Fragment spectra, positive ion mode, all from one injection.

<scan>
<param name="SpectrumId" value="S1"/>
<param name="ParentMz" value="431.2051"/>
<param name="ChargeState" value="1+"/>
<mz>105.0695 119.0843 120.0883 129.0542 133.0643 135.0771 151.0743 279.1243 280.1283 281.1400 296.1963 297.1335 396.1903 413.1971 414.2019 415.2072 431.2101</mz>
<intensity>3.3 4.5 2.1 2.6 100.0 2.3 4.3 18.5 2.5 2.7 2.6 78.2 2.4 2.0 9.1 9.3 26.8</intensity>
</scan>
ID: C24H31O7+; most likely C24H30O7 as [M+H]+. No structure assigned. Confidence 0.97. It comes off at 0.6 min.
Peak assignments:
  431.2101 C24H31O7+ (precursor)
  297.1335 C15H21O6+
  151.0743 C9H11O2+
  133.0643 C9H9O+

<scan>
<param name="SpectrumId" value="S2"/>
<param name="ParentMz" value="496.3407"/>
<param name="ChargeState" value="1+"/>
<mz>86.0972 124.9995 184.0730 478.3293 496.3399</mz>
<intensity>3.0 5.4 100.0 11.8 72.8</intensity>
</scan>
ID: The ion is C24H51NO7P+. Likely class: Glycerophospholipids. Confidence 0.99. It comes off at 1.4 min.
Peak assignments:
  496.3399 C24H51NO7P+ (precursor)
  478.3293 C24H49NO6P+ (H2O lost)
  184.0730 C5H15NO4P+
  124.9995 C2H6O4P+

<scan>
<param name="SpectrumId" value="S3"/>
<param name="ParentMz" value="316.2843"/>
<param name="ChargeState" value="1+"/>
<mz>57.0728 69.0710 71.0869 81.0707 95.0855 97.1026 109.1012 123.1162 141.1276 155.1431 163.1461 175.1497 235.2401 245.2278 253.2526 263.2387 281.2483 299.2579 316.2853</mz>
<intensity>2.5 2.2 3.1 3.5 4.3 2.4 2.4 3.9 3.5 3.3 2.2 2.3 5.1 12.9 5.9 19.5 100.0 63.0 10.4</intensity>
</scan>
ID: C18H38NO3+; most likely C18H34O3 as [M+NH4]+. No structure assigned. Likely class: Fatty Acyls. Confidence 0.98. It comes off at 1.1 min.
Possible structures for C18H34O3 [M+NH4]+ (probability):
  10-Oxooctadecanoic acid, CCCCCCCCC(=O)CCCCCCCCC(=O)O (0.19)
  FA 18:1+1O, CCCCCCCCC1OC1CCCCCCCC(=O)O (0.13)
  9-Oxooctadecanoic acid, CCCCCCCCCC(=O)CCCCCCCC(=O)O (0.10)
  8-oxo-octadecanoic acid, CCCCCCCCCCC(=O)CCCCCCC(=O)O (0.03)
  12-Oxooctadecanoic acid, CCCCCCC(=O)CCCCCCCCCCC(=O)O (0.03)
  not listed (0.52)
Peak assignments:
  316.2853 C18H38NO3+ (precursor)
  299.2579 C18H35O3+ (NH3 lost)
  281.2483 C18H33O2+ (H2O + NH3 lost)
  253.2526 C17H33O+ (CH5NO2 lost)
  95.0855 C7H11+

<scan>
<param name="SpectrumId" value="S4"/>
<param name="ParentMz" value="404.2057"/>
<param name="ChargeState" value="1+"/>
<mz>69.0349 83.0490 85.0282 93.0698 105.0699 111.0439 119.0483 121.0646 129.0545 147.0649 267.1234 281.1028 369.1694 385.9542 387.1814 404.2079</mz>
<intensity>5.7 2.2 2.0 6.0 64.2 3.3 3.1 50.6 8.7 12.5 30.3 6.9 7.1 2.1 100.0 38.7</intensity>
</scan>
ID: C22H30NO6+; most likely C22H26O6 as [M+NH4]+. No structure assigned. Confidence 0.99. It comes off at 0.5 min.
Possible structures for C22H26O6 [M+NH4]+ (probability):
  Cc1ccc(C2OC3COC(c4ccc(C)cc4)OC3C(C(O)CO)O2)cc1 (0.47)
  Cc1cccc(C2OC3COC(c4cccc(C)c4)OC3C(C(O)CO)O2)c1 (0.06)
  Cc1ccccc1C1OC2COC(c3ccccc3C)OC2C(C(O)CO)O1 (0.05)
  Cc1ccc(C2OCC(C3OC(c4ccc(C)cc4)OC3C(O)CO)O2)cc1 (0.04)
  not listed (0.38)
Peak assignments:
  404.2079 C22H30NO6+ (precursor)
  387.1814 C22H27O6+ (NH3 lost)
  369.1694 C22H25O5+ (H2O + NH3 lost)
  281.1028 C14H17O6+
  267.1234 C14H19O5+
  147.0649 C6H11O4+
  129.0545 C6H9O3+
  121.0646 C8H9O+
  105.0699 C8H9+
  93.0698 C7H9+

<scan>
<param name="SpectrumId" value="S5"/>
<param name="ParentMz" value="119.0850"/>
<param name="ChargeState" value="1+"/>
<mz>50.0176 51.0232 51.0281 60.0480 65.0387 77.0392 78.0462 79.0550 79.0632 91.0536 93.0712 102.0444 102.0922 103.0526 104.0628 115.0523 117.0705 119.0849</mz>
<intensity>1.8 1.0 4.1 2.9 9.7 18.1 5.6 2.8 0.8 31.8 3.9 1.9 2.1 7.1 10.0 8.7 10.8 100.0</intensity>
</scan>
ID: The ion is C9H11+. Likely class: Benzene and substituted derivatives. Confidence 1.00. It comes off at 0.7 min.
Peak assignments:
  119.0849 C9H11+ (precursor)
  104.0628 C8H8+•
  91.0536 C7H7+ (C2H4 lost)
  79.0550 C6H7+ (C3H4 lost)
  78.0462 C6H6+•
  77.0392 C6H5+ (C3H6 lost)
  65.0387 C5H5+ (C4H6 lost)

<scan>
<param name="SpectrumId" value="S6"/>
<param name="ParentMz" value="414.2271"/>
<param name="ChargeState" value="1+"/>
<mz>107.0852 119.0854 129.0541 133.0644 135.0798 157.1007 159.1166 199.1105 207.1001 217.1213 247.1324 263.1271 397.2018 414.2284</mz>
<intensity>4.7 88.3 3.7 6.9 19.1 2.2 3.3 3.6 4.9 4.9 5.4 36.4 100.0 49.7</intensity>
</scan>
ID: The ion is C24H32NO5+. Confidence 0.99. It comes off at 0.9 min.
Peak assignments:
  414.2284 C24H32NO5+ (precursor)
  397.2018 C24H29O5+ (NH3 lost)
  263.1271 C15H19O4+
  247.1324 C15H19O3+
  217.1213 C14H17O2+
  207.1001 C12H15O3+
  135.0798 C9H11O+
  133.0644 C9H9O+
  119.0854 C9H11+
  107.0852 C8H11+

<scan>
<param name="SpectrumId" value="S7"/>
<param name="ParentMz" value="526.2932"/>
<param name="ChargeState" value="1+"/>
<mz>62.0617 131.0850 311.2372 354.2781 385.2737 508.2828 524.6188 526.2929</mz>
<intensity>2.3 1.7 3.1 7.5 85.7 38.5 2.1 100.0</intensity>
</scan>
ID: LPE 22:6, C27H44NO7P, [M+H]+; lysophosphatidylethanolamine by its class-specific fragments. It comes off at 1.3 min.
Peak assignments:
  526.2929 C27H45NO7P+ (precursor)
  508.2828 C27H43NO6P+ (H2O lost)
  385.2737 C25H37O3+

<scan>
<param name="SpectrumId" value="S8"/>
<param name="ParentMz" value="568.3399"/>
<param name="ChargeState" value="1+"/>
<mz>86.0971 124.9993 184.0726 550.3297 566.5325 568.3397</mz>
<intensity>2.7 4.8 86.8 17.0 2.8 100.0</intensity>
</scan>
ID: LPC 22:6, C30H50NO7P, [M+H]+ (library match). Class: lysophosphatidylcholine. It comes off at 1.1 min.
Peak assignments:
  568.3397 C30H51NO7P+ (precursor)
  550.3297 C30H49NO6P+ (H2O lost)
  184.0726 C5H15NO4P+
  124.9993 C2H6O4P+
  86.0971 C5H12N+

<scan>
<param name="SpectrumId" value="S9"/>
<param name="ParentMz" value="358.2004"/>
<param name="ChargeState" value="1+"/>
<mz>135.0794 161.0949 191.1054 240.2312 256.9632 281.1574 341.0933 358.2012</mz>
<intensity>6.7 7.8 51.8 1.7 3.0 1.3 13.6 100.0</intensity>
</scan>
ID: [M+NH4]+, C21H24O4, CC(C)(c1ccc(OCC2CO2)cc1)c1ccc(OCC2CO2)cc1, Bisphenol A diglycidyl ether [level 2]. Class: Benzenoids / Benzene and substituted derivatives. It comes off at 0.7 min.
Peak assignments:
  358.2012 C21H28NO4+ (precursor)
  191.1054 C12H15O2+ from *C(C)(C)c1ccc(OCC2CO2)cc1
  161.0949 C11H13O+
  135.0794 C9H11O+

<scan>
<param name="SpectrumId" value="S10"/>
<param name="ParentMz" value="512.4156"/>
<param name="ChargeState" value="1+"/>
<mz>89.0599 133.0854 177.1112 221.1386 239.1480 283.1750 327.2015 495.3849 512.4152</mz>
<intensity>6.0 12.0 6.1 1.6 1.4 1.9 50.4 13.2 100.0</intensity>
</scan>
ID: C26H58NO8+; most likely C26H54O8 as [M+NH4]+. No structure assigned. Likely class: Organooxygen compounds. Confidence 0.97. It comes off at 1.6 min.
Possible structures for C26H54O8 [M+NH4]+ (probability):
  Dodecylheptaglycol, CCCCCCCCCCCCOCCOCCOCCOCCOCCOCCOCCO (0.18)
  CCCCCCCCCCC(C)OCCOCCOCCOCCOCCOCCOCCO (in silico) (0.07)
  CCCCCCCC(CCCC)OCCOCCOCCOCCOCCOCCOCCO (0.06)
  not listed (0.69)
Peak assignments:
  512.4152 C26H58NO8+ (precursor)
  327.2015 C14H31O8+
  177.1112 C8H17O4+
  133.0854 C6H13O3+
  89.0599 C4H9O2+

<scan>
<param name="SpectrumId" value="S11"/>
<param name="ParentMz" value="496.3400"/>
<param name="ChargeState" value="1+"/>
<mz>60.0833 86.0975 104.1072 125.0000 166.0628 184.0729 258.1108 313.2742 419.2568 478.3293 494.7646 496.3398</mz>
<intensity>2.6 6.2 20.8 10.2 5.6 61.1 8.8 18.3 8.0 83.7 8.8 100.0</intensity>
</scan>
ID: Level 3: LPC 16:0 | C24H50NO7P | [M+H]+. It comes off at 1.7 min.
Peak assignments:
  496.3398 C24H51NO7P+ (precursor)
  478.3293 C24H49NO6P+ (H2O lost)
  419.2568 C21H40O6P+ (C3H11NO lost)
  313.2742 C19H37O3+
  184.0729 C5H15NO4P+
  166.0628 C5H13NO3P+
  125.0000 C2H6O4P+
  104.1072 C5H14NO+

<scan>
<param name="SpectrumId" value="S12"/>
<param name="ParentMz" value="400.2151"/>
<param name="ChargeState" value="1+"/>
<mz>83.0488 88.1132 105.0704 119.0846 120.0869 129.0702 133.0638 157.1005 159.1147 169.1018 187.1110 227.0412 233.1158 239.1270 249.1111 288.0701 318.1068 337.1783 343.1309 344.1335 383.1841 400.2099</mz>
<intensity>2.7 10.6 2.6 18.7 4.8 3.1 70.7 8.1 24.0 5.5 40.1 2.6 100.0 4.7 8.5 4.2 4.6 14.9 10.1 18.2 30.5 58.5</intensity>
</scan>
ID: C23H30NO5+; most likely C23H26O5 as [M+NH4]+. No structure assigned. Confidence 0.91. It comes off at 1.0 min.
Peak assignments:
  400.2099 C23H30NO5+ (precursor)
  383.1841 C23H27O5+ (NH3 lost)
  337.1783 C22H25O3+ (CH5NO2 lost)
  249.1111 C14H17O4+
  239.1270 C13H19O4+
  233.1158 C14H17O3+
  187.1110 C13H15O+
  169.1018 C13H13+
  157.1005 C12H13+
  133.0638 C9H9O+
  119.0846 C9H11+

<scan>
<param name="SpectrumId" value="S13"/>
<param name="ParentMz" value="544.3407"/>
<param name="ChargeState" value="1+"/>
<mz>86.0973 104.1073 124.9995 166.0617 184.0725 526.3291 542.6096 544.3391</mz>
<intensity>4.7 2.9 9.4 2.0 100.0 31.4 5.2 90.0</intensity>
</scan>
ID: lysophosphatidylcholine; LPC 20:4; C28H50NO7P; [M+H]+. It comes off at 1.1 min.
Peak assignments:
  544.3391 C28H51NO7P+ (precursor)
  526.3291 C28H49NO6P+ (H2O lost)
  184.0725 C5H15NO4P+
  124.9995 C2H6O4P+
  86.0973 C5H12N+

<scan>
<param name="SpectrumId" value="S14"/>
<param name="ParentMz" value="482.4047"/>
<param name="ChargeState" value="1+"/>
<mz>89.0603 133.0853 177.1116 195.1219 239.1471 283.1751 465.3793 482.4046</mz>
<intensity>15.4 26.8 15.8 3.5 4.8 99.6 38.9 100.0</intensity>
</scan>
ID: C25H56NO7+; most likely C25H52O7 as [M+NH4]+. No structure assigned. Likely class: Organooxygen compounds. Confidence 0.94. It comes off at 2.1 min.
Possible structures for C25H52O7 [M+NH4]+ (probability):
  CCCCCCCCCCCCCOCCOCCOCCOCCOCCOCCO (0.22)
  CCCCCCCCCCCC(C)OCCOCCOCCOCCOCCOCCO (in silico) (0.10)
  not listed (0.68)
Peak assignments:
  482.4046 C25H56NO7+ (precursor)
  465.3793 C25H53O7+ (NH3 lost)
  283.1751 C12H27O7+

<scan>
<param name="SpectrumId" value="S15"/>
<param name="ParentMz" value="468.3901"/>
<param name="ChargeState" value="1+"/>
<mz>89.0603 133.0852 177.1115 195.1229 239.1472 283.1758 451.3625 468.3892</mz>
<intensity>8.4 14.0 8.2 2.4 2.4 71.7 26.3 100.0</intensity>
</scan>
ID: C24H54NO7+; most likely C24H50O7 as [M+NH4]+. No structure assigned. Likely class: Organooxygen compounds. Confidence 0.98. It comes off at 1.7 min.
Possible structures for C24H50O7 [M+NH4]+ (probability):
  Hexaethylene glycol monododecyl ether, CCCCCCCCCCCCOCCOCCOCCOCCOCCOCCO (0.45)
  CCCCCCCCCCC(C)OCCOCCOCCOCCOCCOCCO (in silico) (0.04)
  CCCCCCCC(CCCC)OCCOCCOCCOCCOCCOCCO (0.03)
  not listed (0.48)
Peak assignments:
  468.3892 C24H54NO7+ (precursor)
  451.3625 C24H51O7+ (NH3 lost)
  283.1758 C12H27O7+

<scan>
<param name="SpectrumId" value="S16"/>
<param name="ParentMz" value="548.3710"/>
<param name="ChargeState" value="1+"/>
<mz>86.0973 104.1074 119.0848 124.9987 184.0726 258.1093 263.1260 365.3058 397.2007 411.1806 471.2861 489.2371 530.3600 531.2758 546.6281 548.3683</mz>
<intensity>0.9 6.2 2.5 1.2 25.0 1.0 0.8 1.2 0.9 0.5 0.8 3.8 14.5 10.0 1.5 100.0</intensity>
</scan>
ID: lysophosphatidylcholine; LPC 20:2; C28H54NO7P; [M+H]+. It comes off at 2.0 min.
Peak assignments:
  548.3683 C28H55NO7P+ (precursor)
  530.3600 C28H53NO6P+ (H2O lost)
  365.3058 C23H41O3+
  258.1093 C8H21NO6P+
  184.0726 C5H15NO4P+
  124.9987 C2H6O4P+
  119.0848 C9H11+
  104.1074 C5H14NO+

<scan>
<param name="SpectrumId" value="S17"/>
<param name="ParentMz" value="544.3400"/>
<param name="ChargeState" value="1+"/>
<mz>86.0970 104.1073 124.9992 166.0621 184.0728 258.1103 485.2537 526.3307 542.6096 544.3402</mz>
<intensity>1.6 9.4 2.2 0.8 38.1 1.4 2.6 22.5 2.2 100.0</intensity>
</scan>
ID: LPC 20:4, C28H50NO7P, [M+H]+; lysophosphatidylcholine by its class-specific fragments. It comes off at 1.5 min.
Peak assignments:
  544.3402 C28H51NO7P+ (precursor)
  526.3307 C28H49NO6P+ (H2O lost)
  184.0728 C5H15NO4P+
  124.9992 C2H6O4P+
  104.1073 C5H14NO+
  86.0970 C5H12N+

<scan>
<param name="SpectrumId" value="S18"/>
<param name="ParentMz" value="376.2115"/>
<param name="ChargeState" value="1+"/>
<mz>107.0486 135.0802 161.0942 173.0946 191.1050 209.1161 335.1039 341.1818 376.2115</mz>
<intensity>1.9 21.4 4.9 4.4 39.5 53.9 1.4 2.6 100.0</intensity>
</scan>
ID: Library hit: Bisphenol A (2,3-dihydroxypropyl) glycidyl ether; C21H26O5; [M+NH4]+; CC(C)(c1ccc(OCC(O)CO)cc1)c1ccc(OCC2CO2)cc1. It comes off at 0.5 min.
Peak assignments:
  376.2115 C21H30NO5+ (precursor)
  209.1161 C12H17O3+ from *C(C)(C)c1ccc(OCC(O)CO)cc1
  135.0802 C9H11O+

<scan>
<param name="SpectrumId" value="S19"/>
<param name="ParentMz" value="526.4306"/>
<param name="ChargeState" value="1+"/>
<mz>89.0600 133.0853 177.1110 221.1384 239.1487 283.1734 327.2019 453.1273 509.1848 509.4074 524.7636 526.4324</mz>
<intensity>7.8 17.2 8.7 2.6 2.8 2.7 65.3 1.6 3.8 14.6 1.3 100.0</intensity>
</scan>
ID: C27H60NO8+; most likely C27H56O8 as [M+NH4]+. No structure assigned. Likely class: Organooxygen compounds. Confidence 0.92. It comes off at 2.0 min.
Peak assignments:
  526.4324 C27H60NO8+ (precursor)
  327.2019 C14H31O8+
  283.1734 C12H27O7+
  239.1487 C10H23O6+

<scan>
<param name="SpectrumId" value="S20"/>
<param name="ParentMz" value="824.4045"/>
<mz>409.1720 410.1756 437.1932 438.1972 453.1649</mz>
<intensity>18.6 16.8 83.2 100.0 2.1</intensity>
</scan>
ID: Unknown. It comes off at 0.8 min.

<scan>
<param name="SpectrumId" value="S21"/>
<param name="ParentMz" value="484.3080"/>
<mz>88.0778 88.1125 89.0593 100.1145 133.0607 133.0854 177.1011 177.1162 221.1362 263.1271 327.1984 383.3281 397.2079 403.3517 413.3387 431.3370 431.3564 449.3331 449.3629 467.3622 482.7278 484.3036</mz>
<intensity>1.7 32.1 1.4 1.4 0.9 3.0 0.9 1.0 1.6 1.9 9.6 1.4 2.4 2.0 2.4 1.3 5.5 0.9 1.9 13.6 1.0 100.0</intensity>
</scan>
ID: No annotation. It comes off at 1.0 min.

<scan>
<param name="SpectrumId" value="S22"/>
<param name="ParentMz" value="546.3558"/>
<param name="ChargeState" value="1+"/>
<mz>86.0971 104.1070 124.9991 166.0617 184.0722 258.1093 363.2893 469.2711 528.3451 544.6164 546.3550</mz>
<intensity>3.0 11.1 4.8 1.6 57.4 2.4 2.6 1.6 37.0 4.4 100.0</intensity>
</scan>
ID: Lipid: LPC 20:3 (C28H52NO7P, [M+H]+). It comes off at 1.5 min.
Peak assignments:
  546.3550 C28H53NO7P+ (precursor)
  528.3451 C28H51NO6P+ (H2O lost)
  363.2893 C23H39O3+
  258.1093 C8H21NO6P+
  184.0722 C5H15NO4P+
  124.9991 C2H6O4P+
  104.1070 C5H14NO+
  86.0971 C5H12N+

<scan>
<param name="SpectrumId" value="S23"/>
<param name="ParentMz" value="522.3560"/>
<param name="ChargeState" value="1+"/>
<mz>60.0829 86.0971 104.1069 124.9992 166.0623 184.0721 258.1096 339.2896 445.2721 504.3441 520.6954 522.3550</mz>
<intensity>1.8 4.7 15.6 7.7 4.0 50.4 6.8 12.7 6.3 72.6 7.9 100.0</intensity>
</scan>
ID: LPC 18:1, C26H52NO7P, [M+H]+; lysophosphatidylcholine by its class-specific fragments. It comes off at 1.8 min.
Peak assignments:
  522.3550 C26H53NO7P+ (precursor)
  504.3441 C26H51NO6P+ (H2O lost)
  445.2721 C23H42O6P+ (C3H11NO lost)
  339.2896 C21H39O3+
  258.1096 C8H21NO6P+
  184.0721 C5H15NO4P+
  166.0623 C5H13NO3P+
  124.9992 C2H6O4P+
  104.1069 C5H14NO+
  86.0971 C5H12N+

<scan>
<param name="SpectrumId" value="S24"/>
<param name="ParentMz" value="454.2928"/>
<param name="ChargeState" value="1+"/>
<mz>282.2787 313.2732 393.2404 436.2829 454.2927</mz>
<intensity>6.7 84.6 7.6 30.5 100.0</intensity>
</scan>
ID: Level 3: LPE 16:0 | C21H44NO7P | [M+H]+. It comes off at 1.8 min.
Peak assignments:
  454.2927 C21H45NO7P+ (precursor)
  436.2829 C21H43NO6P+ (H2O lost)
  393.2404 C19H38O6P+ (C2H7NO lost)
  313.2732 C19H37O3+
  282.2787 C18H36NO+

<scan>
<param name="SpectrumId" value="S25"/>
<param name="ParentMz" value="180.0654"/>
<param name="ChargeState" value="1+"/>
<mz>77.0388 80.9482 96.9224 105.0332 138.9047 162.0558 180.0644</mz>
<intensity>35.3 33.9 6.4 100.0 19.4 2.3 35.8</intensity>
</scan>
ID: The ion is C9H10NO3+. Confidence 0.98. It comes off at 0.4 min.
Peak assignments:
  180.0644 C9H10NO3+ (precursor)
  105.0332 C7H5O+ (C2H5NO2 lost)
  77.0388 C6H5+

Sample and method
Source: Mus musculus
This injection: time: 24 weeks of age; material: plasma; strain: C57BL/6; treatment: high-fat diet
Dataset: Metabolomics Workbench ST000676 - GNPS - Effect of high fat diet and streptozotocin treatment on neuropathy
